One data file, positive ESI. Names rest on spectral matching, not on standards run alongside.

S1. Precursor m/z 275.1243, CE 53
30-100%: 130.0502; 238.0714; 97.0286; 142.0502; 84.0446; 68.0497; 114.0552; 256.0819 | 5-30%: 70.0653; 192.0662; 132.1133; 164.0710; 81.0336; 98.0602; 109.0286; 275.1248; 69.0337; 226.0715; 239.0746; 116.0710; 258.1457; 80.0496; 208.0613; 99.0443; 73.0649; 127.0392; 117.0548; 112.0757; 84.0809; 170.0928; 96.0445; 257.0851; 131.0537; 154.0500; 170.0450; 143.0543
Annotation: The ion is C11H19N2O6+. tR 11.9 min.
Peaks:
68.0497: C4H6N+
69.0337: C4H5O+
70.0653: C4H8N+
73.0649: C4H9O+
80.0496: C5H6N+
81.0336: C5H5O+
84.0446: C4H6NO+
84.0809: C5H10N+
96.0445: C5H6NO+
97.0286: C5H5O2+
98.0602: C5H8NO+
99.0443: C5H7O2+
109.0286: C6H5O2+
112.0757: C6H10NO+
114.0552: C5H8NO2+
116.0710: C5H10NO2+
117.0548: C5H9O3+
127.0392: C6H7O3+
130.0502: C5H8NO3+
142.0502: C6H8NO3+
154.0500: C7H8NO3+
164.0710: C9H10NO2+
170.0450: C7H8NO4+
192.0662: C10H10NO3+ (CH9NO3 lost)
208.0613: C10H10NO4+ (CH9NO2 lost)
226.0715: C10H12NO5+ (CH7NO lost)
275.1248: C11H19N2O6+ precursor

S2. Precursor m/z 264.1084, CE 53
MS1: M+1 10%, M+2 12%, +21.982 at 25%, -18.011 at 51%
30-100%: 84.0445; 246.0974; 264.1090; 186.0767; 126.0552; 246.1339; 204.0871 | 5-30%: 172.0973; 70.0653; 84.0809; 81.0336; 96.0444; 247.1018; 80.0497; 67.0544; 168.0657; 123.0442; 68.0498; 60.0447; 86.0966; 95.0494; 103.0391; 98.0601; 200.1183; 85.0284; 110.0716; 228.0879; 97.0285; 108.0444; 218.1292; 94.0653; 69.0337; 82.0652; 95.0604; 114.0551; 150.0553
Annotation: Ion C10H18NO7+, likely [M+H]+ of C10H17NO7; structure open. tR 11.9 min.
Ranked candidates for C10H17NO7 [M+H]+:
CC(=O)NC1C(O)OC(COC(C)=O)C(O)C1O: 0.12
CC(=O)NC1C(CC(=O)O)OC(CO)C(O)C1O (in silico): 0.04
CC(=O)N(C(C)=O)C(C=O)C(O)C(O)C(O)CO: 0.03
not listed: 0.81
Peaks:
60.0447: C2H6NO+
67.0544: C5H7+
68.0498: C4H6N+
69.0337: C4H5O+
70.0653: C4H8N+
80.0497: C5H6N+
81.0336: C5H5O+
82.0652: C5H8N+
84.0445: C4H6NO+
84.0809: C5H10N+
85.0284: C4H5O2+
86.0966: C5H12N+
94.0653: C6H8N+
95.0494: C6H7O+
96.0444: C5H6NO+
97.0285: C5H5O2+
98.0601: C5H8NO+
103.0391: C4H7O3+
108.0444: C6H6NO+
114.0551: C5H8NO2+
123.0442: C7H7O2+
126.0552: C6H8NO2+
150.0553: C8H8NO2+
168.0657: C8H10NO3+ (C2H8O4 lost)
172.0973: C8H14NO3+ (C2H4O4 lost)
186.0767: C8H12NO4+ (C2H6O3 lost)
204.0871: C8H14NO5+ (C2H4O2 lost)
228.0879: C10H14NO5+ (2 H2O lost)
246.0974: C10H16NO6+ (H2O lost)
264.1090: C10H18NO7+ precursor

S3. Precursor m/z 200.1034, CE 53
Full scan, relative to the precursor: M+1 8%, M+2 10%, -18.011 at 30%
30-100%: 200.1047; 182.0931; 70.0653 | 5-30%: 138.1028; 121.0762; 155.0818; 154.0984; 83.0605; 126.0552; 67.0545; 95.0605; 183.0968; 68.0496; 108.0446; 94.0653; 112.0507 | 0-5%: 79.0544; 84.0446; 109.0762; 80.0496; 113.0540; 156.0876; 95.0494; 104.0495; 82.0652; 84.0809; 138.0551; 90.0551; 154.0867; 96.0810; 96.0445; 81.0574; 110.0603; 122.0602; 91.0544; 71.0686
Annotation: The ion is C8H14N3O3+. tR 12.0 min.
Peaks:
67.0545: C5H7+
68.0496: C4H6N+
70.0653: C4H8N+
79.0544: C6H7+
80.0496: C5H6N+
82.0652: C5H8N+
83.0605: C4H7N2+
84.0446: C4H6NO+
84.0809: C5H10N+
94.0653: C6H8N+
95.0494: C6H7O+
95.0605: C5H7N2+
104.0495: C7H6N+ (CH8N2O3 lost)
108.0446: C6H6NO+ (C2H8N2O2 lost)
109.0762: C6H9N2+ (C2H5NO3 lost)
112.0507: C4H6N3O+ (C4H8O2 lost)
121.0762: C7H9N2+ (CH5NO3 lost)
126.0552: C6H8NO2+ (C2H6N2O lost)
138.1028: C7H12N3+ (CH2O3 lost)
154.0984: C7H12N3O+ (CH2O2 lost)
155.0818: C7H11N2O2+ (CH3NO lost)
182.0931: C8H12N3O2+ (H2O lost)
200.1047: C8H14N3O3+ precursor

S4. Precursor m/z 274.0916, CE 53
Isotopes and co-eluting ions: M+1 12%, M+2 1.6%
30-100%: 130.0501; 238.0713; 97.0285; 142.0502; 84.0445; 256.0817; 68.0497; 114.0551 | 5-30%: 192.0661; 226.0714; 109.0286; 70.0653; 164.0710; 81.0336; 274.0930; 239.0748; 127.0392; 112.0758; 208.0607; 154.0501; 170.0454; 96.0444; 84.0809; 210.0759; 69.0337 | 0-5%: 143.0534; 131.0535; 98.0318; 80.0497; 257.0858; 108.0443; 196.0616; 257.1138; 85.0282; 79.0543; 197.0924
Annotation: The ion is C11H16NO7+. tR 12.0 min.
Ranked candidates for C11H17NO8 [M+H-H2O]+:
N-Fructosyl pyroglutamate, O=C(O)C1CCC(=O)N1CC1(O)OC(CO)C(O)C1O: 0.12
O=C(O)C1CCC(=O)N1CC1(O)OCC(O)C(O)C1O: 0.07
O=C(CN1C(=O)CCC1C(=O)O)C(O)C(O)C(O)CO: 0.04
not listed: 0.77
Peaks:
68.0497: C4H6N+
69.0337: C4H5O+
70.0653: C4H8N+
81.0336: C5H5O+
84.0445: C4H6NO+
84.0809: C5H10N+
96.0444: C5H6NO+
97.0285: C5H5O2+
109.0286: C6H5O2+
112.0758: C6H10NO+
114.0551: C5H8NO2+
127.0392: C6H7O3+
130.0501: C5H8NO3+
142.0502: C6H8NO3+
154.0501: C7H8NO3+
164.0710: C9H10NO2+
170.0454: C7H8NO4+
192.0661: C10H10NO3+ (CH6O4 lost)
208.0607: C10H10NO4+ (CH6O3 lost)
210.0759: C10H12NO4+ (CH2O2 + H2O lost)
226.0714: C10H12NO5+ (CH4O2 lost)
238.0713: C11H12NO5+ (2 H2O lost)
256.0817: C11H14NO6+ (H2O lost)
274.0930: C11H16NO7+ precursor

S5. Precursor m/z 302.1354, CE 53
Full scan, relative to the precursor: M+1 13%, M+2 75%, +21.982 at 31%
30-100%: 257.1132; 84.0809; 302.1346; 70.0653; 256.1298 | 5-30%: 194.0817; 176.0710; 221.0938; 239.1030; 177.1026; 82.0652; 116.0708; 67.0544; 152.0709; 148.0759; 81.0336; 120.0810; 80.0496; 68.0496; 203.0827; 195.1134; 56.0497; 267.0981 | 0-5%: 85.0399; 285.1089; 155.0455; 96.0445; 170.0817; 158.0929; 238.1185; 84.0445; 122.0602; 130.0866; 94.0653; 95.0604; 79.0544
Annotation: The ion is C12H20N3O6+. Class: Carboxylic acids and derivatives. tR 12.0 min.
Peaks:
56.0497: C3H6N+
67.0544: C5H7+
68.0496: C4H6N+
70.0653: C4H8N+
80.0496: C5H6N+
81.0336: C5H5O+
82.0652: C5H8N+
84.0445: C4H6NO+
84.0809: C5H10N+
85.0399: C3H5N2O+
96.0445: C5H6NO+
116.0708: C5H10NO2+
120.0810: C8H10N+
148.0759: C9H10NO+
152.0709: C8H10NO2+
155.0455: C6H7N2O3+
158.0929: C6H12N3O2+
170.0817: C8H12NO3+
176.0710: C10H10NO2+
177.1026: C10H13N2O+
194.0817: C10H12NO3+
195.1134: C10H15N2O2+
203.0827: C11H11N2O2+ (CH9NO4 lost)
238.1185: C11H16N3O3+ (CH2O2 + H2O lost)
239.1030: C11H15N2O4+ (CH5NO2 lost)
256.1298: C11H18N3O4+ (CH2O2 lost)
257.1132: C11H17N2O5+ (CH3NO lost)
267.0981: C12H15N2O5+ (H2O + NH3 lost)
285.1089: C12H17N2O6+ (NH3 lost)
302.1346: C12H20N3O6+ precursor

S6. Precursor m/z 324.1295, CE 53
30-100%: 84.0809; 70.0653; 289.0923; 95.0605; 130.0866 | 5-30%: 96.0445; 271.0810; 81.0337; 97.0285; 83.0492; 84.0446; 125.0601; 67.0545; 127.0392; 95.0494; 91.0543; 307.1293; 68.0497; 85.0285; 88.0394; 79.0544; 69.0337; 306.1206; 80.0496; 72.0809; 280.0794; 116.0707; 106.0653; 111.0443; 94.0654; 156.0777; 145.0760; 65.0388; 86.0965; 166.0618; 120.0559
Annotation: The ion is C12H22NO9+. Another ion of the same compound would help confirm this. tR 12.0 min.
Peaks:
65.0388: C5H5+
67.0545: C5H7+
68.0497: C4H6N+
69.0337: C4H5O+
70.0653: C4H8N+
72.0809: C4H10N+
79.0544: C6H7+
80.0496: C5H6N+
81.0337: C5H5O+
83.0492: C5H7O+
84.0446: C4H6NO+
84.0809: C5H10N+
85.0285: C4H5O2+
86.0965: C5H12N+
88.0394: C3H6NO2+
91.0543: C7H7+
94.0654: C6H8N+
95.0494: C6H7O+
96.0445: C5H6NO+
97.0285: C5H5O2+
106.0653: C7H8N+
111.0443: C6H7O2+
116.0707: C5H10NO2+
125.0601: C7H9O2+
127.0392: C6H7O3+
130.0866: C6H12NO2+
271.0810: C12H15O7+ (2 H2O + NH3 lost)
289.0923: C12H17O8+ (H2O + NH3 lost)

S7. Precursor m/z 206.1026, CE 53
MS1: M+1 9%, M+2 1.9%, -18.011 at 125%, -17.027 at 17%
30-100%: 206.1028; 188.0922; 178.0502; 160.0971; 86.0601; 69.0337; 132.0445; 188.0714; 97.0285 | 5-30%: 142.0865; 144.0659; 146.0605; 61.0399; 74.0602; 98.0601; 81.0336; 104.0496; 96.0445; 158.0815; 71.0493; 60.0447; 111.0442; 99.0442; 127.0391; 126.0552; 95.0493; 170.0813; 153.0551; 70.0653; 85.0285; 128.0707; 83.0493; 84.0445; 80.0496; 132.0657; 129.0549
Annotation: The ion is C8H16NO5+. tR 12.0 min.
Peaks:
60.0447: C2H6NO+
69.0337: C4H5O+
70.0653: C4H8N+
71.0493: C4H7O+
74.0602: C3H8NO+
80.0496: C5H6N+
81.0336: C5H5O+
83.0493: C5H7O+
84.0445: C4H6NO+
85.0285: C4H5O2+
86.0601: C4H8NO+
95.0493: C6H7O+
96.0445: C5H6NO+
97.0285: C5H5O2+
98.0601: C5H8NO+
99.0442: C5H7O2+
104.0496: C7H6N+
111.0442: C6H7O2+ (C2H9NO3 lost)
126.0552: C6H8NO2+ (C2H8O3 lost)
127.0391: C6H7O3+ (C2H9NO2 lost)
128.0707: C6H10NO2+ (C2H6O3 lost)
129.0549: C6H9O3+ (C2H7NO2 lost)
132.0657: C5H10NO3+ (C3H6O2 lost)
142.0865: C7H12NO2+ (CH2O2 + H2O lost)
144.0659: C6H10NO3+ (C2H6O2 lost)
153.0551: C8H9O3+ (2 H2O + NH3 lost)
158.0815: C7H12NO3+ (CH4O2 lost)
160.0971: C7H14NO3+ (CH2O2 lost)
170.0813: C8H12NO3+ (2 H2O lost)
188.0922: C8H14NO4+ (H2O lost)
206.1028: C8H16NO5+ precursor

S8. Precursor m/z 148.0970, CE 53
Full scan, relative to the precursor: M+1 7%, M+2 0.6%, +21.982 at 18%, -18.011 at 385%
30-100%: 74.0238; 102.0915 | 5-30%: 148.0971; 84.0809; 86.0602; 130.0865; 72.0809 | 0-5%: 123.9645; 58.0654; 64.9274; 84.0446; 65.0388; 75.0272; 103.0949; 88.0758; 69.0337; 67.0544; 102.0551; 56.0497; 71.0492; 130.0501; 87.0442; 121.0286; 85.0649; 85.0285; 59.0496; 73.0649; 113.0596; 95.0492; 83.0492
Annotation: Tentative: Hydroxyisoleucine (C6H13NO3, [M+H]+), CC(O)C(C)C(N)C(=O)O, or a close isomer. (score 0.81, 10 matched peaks). tR 12.0 min.
Peaks:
58.0654: C3H8N+ (C3H6O3 lost)
67.0544: C5H7+ (CH7NO3 lost)
71.0492: C4H7O+ (C2H7NO2 lost)
74.0238: C2H4NO2+ (C4H10O lost)
84.0809: C5H10N+ (CH2O2 + H2O lost)
85.0649: C5H9O+ (CH5NO2 lost)
95.0492: C6H7O+ (2 H2O + NH3 lost)
102.0915: C5H12NO+ (CH2O2 lost)
113.0596: C6H9O2+ (H2O + NH3 lost)
130.0865: C6H12NO2+ (H2O lost)
148.0971: C6H14NO3+ precursor

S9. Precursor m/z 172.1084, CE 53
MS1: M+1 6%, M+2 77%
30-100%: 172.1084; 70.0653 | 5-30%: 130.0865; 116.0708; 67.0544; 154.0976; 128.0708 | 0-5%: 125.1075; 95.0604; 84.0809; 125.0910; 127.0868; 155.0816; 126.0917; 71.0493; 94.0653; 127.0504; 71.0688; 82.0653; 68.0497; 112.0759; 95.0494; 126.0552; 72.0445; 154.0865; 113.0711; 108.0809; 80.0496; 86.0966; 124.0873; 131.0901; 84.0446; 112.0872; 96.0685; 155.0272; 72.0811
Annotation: Ion C7H14N3O2+, likely [M+H]+ of C7H13N3O2; structure open. tR 12.0 min.
Ranked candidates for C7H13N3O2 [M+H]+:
2-(1-carbamimidoylpyrrolidin-2-yl)acetic acid, N=C(N)N1CCCC1CC(=O)O: 0.21
not listed: 0.79
Peaks:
67.0544: C5H7+
70.0653: C4H8N+
71.0493: C4H7O+
84.0809: C5H10N+ (C2H4N2O2 lost)
94.0653: C6H8N+ (CH6N2O2 lost)
95.0604: C5H7N2+ (C2H7NO2 lost)
116.0708: C5H10NO2+ (C2H4N2 lost)
127.0868: C6H11N2O+ (CH3NO lost)
128.0708: C6H10NO2+ (CH4N2 lost)
130.0865: C6H12NO2+ (CH2N2 lost)
154.0976: C7H12N3O+ (H2O lost)
155.0816: C7H11N2O2+ (NH3 lost)
172.1084: C7H14N3O2+ precursor

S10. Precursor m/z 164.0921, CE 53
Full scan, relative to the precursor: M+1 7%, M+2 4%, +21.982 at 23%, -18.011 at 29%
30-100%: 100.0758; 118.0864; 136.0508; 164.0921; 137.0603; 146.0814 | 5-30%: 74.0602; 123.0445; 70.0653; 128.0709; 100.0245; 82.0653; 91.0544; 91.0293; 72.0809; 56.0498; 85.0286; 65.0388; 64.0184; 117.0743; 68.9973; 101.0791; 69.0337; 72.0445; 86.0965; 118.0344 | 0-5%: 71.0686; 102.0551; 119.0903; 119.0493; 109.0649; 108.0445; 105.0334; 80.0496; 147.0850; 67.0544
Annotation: The ion is C6H14NO4+. Class: Carboxylic acids and derivatives. tR 12.0 min.
Peaks:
56.0498: C3H6N+
64.0184: C4H2N+
65.0388: C5H5+ (CH9NO4 lost)
68.9973: C3HO2+ (C3H13NO2 lost)
69.0337: C4H5O+ (C2H9NO3 lost)
70.0653: C4H8N+ (C2H6O4 lost)
72.0445: C3H6NO+ (C3H8O3 lost)
72.0809: C4H10N+ (C2H4O4 lost)
74.0602: C3H8NO+ (C3H6O3 lost)
82.0653: C5H8N+ (CH6O4 lost)
85.0286: C4H5O2+ (C2H9NO2 lost)
86.0965: C5H12N+ (CH2O4 lost)
100.0758: C5H10NO+ (CH2O2 + H2O lost)
102.0551: C4H8NO2+ (C2H6O2 lost)
118.0864: C5H12NO2+ (CH2O2 lost)
128.0709: C6H10NO2+ (2 H2O lost)
146.0814: C6H12NO3+ (H2O lost)
164.0921: C6H14NO4+ precursor

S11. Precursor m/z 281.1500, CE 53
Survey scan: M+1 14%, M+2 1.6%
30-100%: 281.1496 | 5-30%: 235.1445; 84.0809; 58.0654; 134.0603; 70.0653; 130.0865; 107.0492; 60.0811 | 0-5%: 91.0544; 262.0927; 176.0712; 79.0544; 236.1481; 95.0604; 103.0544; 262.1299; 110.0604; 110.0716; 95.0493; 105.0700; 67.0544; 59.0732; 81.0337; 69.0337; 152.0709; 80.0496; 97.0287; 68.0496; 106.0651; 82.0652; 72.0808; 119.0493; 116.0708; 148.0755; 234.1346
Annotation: Tentative composition C14H21N2O4+. tR 12.0 min.
Peaks:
58.0654: C3H8N+
60.0811: C3H10N+
67.0544: C5H7+
68.0496: C4H6N+
69.0337: C4H5O+
70.0653: C4H8N+
72.0808: C4H10N+
79.0544: C6H7+
80.0496: C5H6N+
81.0337: C5H5O+
82.0652: C5H8N+
84.0809: C5H10N+
91.0544: C7H7+
95.0493: C6H7O+
95.0604: C5H7N2+
97.0287: C5H5O2+
103.0544: C8H7+
105.0700: C8H9+
106.0651: C7H8N+
107.0492: C7H7O+
110.0604: C6H8NO+
116.0708: C5H10NO2+
119.0493: C8H7O+
130.0865: C6H12NO2+
134.0603: C8H8NO+
148.0755: C9H10NO+
152.0709: C8H10NO2+
176.0712: C10H10NO2+
235.1445: C13H19N2O2+ (CH2O2 lost)
281.1496: C14H21N2O4+ precursor

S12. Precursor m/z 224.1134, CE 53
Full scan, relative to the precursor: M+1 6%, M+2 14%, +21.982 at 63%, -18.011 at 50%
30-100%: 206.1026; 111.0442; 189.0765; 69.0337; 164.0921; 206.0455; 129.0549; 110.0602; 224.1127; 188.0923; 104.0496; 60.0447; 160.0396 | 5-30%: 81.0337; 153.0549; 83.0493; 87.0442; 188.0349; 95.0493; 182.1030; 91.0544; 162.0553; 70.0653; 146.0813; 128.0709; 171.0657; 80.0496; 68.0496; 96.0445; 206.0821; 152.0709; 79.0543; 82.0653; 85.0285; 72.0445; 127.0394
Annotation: Ion C8H18NO6+, likely [M+H]+ of C8H17NO6; structure open. tR 12.0 min.
Peaks:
60.0447: C2H6NO+
68.0496: C4H6N+
69.0337: C4H5O+
70.0653: C4H8N+
72.0445: C3H6NO+
79.0543: C6H7+
80.0496: C5H6N+
81.0337: C5H5O+
82.0653: C5H8N+
83.0493: C5H7O+
85.0285: C4H5O2+
87.0442: C4H7O2+
91.0544: C7H7+
95.0493: C6H7O+
96.0445: C5H6NO+
104.0496: C7H6N+
110.0602: C6H8NO+
111.0442: C6H7O2+
127.0394: C6H7O3+ (C2H11NO3 lost)
128.0709: C6H10NO2+ (C2H8O4 lost)
129.0549: C6H9O3+ (C2H9NO3 lost)
146.0813: C6H12NO3+ (C2H6O3 lost)
152.0709: C8H10NO2+ (H8O4 lost)
153.0549: C8H9O3+ (H9NO3 lost)
164.0921: C6H14NO4+ (C2H4O2 lost)
171.0657: C8H11O4+ (2 H2O + NH3 lost)
182.1030: C6H16NO5+ (C2H2O lost)
188.0923: C8H14NO4+ (2 H2O lost)
189.0765: C8H13O5+ (H2O + NH3 lost)
206.1026: C8H16NO5+ (H2O lost)
224.1127: C8H18NO6+ precursor

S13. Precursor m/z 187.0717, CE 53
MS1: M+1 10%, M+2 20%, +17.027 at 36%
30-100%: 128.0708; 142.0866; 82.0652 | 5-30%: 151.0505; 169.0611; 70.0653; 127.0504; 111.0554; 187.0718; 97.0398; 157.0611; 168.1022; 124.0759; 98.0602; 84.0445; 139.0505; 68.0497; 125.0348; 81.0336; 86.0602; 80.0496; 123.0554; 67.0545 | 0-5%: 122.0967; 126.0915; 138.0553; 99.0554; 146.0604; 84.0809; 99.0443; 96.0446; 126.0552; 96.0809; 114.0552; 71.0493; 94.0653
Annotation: The ion is C7H11N2O4+. tR 12.1 min.
Peaks:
67.0545: C5H7+
68.0497: C4H6N+
70.0653: C4H8N+
80.0496: C5H6N+
81.0336: C5H5O+
82.0652: C5H8N+
84.0445: C4H6NO+
86.0602: C4H8NO+
97.0398: C4H5N2O+ (C3H6O3 lost)
98.0602: C5H8NO+ (C2H3NO3 lost)
99.0554: C4H7N2O+ (C3H4O3 lost)
111.0554: C5H7N2O+ (C2H4O3 lost)
123.0554: C6H7N2O+ (CH2O2 + H2O lost)
125.0348: C5H5N2O2+ (C2H6O2 lost)
127.0504: C5H7N2O2+ (C2H4O2 lost)
128.0708: C6H10NO2+ (CHNO2 lost)
139.0505: C6H7N2O2+ (CH4O2 lost)
151.0505: C7H7N2O2+ (2 H2O lost)
157.0611: C6H9N2O3+ (CH2O lost)
169.0611: C7H9N2O3+ (H2O lost)
187.0718: C7H11N2O4+ precursor

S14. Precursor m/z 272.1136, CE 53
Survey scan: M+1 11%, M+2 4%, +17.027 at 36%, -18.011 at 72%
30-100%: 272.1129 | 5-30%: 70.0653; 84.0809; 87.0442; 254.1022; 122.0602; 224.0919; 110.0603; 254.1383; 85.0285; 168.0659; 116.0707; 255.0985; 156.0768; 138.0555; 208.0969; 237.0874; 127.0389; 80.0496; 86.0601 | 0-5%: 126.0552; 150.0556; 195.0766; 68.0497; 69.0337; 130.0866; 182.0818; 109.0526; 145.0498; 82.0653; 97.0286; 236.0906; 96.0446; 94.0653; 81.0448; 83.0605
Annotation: Formula only (level 4): C12H17NO6, [M+H]+. tR 12.1 min.
Peaks:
68.0497: C4H6N+
69.0337: C4H5O+
70.0653: C4H8N+
80.0496: C5H6N+
82.0653: C5H8N+
84.0809: C5H10N+
85.0285: C4H5O2+
86.0601: C4H8NO+
87.0442: C4H7O2+
94.0653: C6H8N+
96.0446: C5H6NO+
97.0286: C5H5O2+
109.0526: C6H7NO+•
110.0603: C6H8NO+
116.0707: C5H10NO2+
122.0602: C7H8NO+
126.0552: C6H8NO2+
127.0389: C6H7O3+
130.0866: C6H12NO2+
138.0555: C7H8NO2+
145.0498: C6H9O4+
150.0556: C8H8NO2+
168.0659: C8H10NO3+
182.0818: C9H12NO3+ (C3H6O3 lost)
208.0969: C11H14NO3+ (CH2O2 + H2O lost)
224.0919: C11H14NO4+ (CH4O2 lost)
254.1022: C12H16NO5+ (H2O lost)
272.1129: C12H18NO6+ precursor

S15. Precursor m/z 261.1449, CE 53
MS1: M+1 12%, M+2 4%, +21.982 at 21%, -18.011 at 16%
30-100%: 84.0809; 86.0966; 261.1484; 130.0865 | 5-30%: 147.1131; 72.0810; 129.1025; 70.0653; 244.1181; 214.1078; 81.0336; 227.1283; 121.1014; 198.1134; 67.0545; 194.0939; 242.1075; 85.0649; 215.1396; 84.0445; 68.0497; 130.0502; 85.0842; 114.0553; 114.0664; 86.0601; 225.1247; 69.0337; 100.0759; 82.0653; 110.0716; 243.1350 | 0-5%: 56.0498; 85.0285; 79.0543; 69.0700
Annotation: Ion C11H21N2O5+, likely [M+H]+ of C11H20N2O5; structure open. Class: Carboxylic acids and derivatives. tR 12.1 min.
Peaks:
56.0498: C3H6N+
67.0545: C5H7+
68.0497: C4H6N+
69.0337: C4H5O+
69.0700: C5H9+
70.0653: C4H8N+
72.0810: C4H10N+
79.0543: C6H7+
81.0336: C5H5O+
82.0653: C5H8N+
84.0445: C4H6NO+
84.0809: C5H10N+
85.0285: C4H5O2+
85.0649: C5H9O+
86.0601: C4H8NO+
86.0966: C5H12N+
100.0759: C5H10NO+
114.0553: C5H8NO2+
121.1014: C9H13+
129.1025: C6H13N2O+
130.0502: C5H8NO3+
130.0865: C6H12NO2+
147.1131: C6H15N2O2+
198.1134: C10H16NO3+ (CH5NO2 lost)
214.1078: C10H16NO4+ (CH5NO lost)
215.1396: C10H19N2O3+ (CH2O2 lost)
225.1247: C11H17N2O3+ (2 H2O lost)
243.1350: C11H19N2O4+ (H2O lost)
244.1181: C11H18NO5+ (NH3 lost)

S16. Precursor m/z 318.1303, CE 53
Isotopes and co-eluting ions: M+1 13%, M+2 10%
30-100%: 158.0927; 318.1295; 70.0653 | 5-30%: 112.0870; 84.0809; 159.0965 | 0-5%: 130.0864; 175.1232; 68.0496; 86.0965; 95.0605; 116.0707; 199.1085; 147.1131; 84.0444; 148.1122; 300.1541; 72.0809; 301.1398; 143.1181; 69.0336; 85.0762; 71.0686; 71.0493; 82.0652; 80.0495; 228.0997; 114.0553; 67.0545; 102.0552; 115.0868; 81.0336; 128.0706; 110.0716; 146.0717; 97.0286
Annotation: Best formula C12H19N3O7 as [M+H]+; not identified further. tR 12.1 min.
Peaks:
70.0653: C4H8N+
84.0809: C5H10N+
112.0870: C5H10N3+
158.0927: C6H12N3O2+
318.1295: C12H20N3O7+ precursor

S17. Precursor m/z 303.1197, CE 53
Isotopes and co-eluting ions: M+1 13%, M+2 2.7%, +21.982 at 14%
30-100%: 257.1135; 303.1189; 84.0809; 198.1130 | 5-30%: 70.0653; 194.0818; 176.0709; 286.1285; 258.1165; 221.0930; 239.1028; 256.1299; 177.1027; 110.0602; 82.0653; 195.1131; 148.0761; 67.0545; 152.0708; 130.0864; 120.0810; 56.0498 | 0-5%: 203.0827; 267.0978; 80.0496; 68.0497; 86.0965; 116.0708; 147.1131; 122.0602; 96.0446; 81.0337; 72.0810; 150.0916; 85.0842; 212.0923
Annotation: Ion C12H19N2O7+, likely [M+H]+ of C12H18N2O7; structure open. Class: Carboxylic acids and derivatives. tR 12.1 min.
Peaks:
56.0498: C3H6N+
67.0545: C5H7+
68.0497: C4H6N+
70.0653: C4H8N+
80.0496: C5H6N+
82.0653: C5H8N+
84.0809: C5H10N+
86.0965: C5H12N+
110.0602: C6H8NO+
116.0708: C5H10NO2+
120.0810: C8H10N+
122.0602: C7H8NO+
130.0864: C6H12NO2+
147.1131: C6H15N2O2+
148.0761: C9H10NO+
152.0708: C8H10NO2+
176.0709: C10H10NO2+
177.1027: C10H13N2O+
194.0818: C10H12NO3+
195.1131: C10H15N2O2+
198.1130: C10H16NO3+
203.0827: C11H11N2O2+
221.0930: C11H13N2O3+ (CH6O4 lost)
239.1028: C11H15N2O4+ (CH2O2 + H2O lost)
257.1135: C11H17N2O5+ (CH2O2 lost)
267.0978: C12H15N2O5+ (2 H2O lost)
303.1189: C12H19N2O7+ precursor

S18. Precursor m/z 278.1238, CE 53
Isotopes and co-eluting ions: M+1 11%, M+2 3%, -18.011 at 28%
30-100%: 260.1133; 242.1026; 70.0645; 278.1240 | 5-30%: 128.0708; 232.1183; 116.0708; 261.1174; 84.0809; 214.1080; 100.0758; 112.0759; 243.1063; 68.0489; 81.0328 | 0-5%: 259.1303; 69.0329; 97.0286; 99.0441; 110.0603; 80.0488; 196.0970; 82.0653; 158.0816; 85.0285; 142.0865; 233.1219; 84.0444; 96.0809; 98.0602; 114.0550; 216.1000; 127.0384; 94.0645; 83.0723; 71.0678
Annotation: Ion C11H20NO7+, likely [M+H]+ of C11H19NO7; structure open. tR 12.1 min.
Ranked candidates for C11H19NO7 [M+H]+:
O=C(CN1CCCC1C(=O)O)C(O)C(O)C(O)CO: 0.16
N-(1-Deoxy-1-fructosyl)proline, O=C(O)C1CCCN1CC1(O)OC(CO)C(O)C1O: 0.15
O=C(O)C1CCCN1CC1(O)OCC(O)C(O)C1O: 0.09
not listed: 0.60
Peaks:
68.0489: C4H6N+
69.0329: C4H5O+
70.0645: C4H8N+
81.0328: C5H5O+
84.0809: C5H10N+
97.0286: C5H5O2+
99.0441: C5H7O2+
100.0758: C5H10NO+
112.0759: C6H10NO+
116.0708: C5H10NO2+
128.0708: C6H10NO2+
214.1080: C10H16NO4+ (CH2O2 + H2O lost)
232.1183: C10H18NO5+ (CH2O2 lost)
242.1026: C11H16NO5+ (2 H2O lost)
260.1133: C11H18NO6+ (H2O lost)
278.1240: C11H20NO7+ precursor

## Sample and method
Study organism: Mus musculus
Acquired on: Thermo Q Exactive Orbitrap
Sample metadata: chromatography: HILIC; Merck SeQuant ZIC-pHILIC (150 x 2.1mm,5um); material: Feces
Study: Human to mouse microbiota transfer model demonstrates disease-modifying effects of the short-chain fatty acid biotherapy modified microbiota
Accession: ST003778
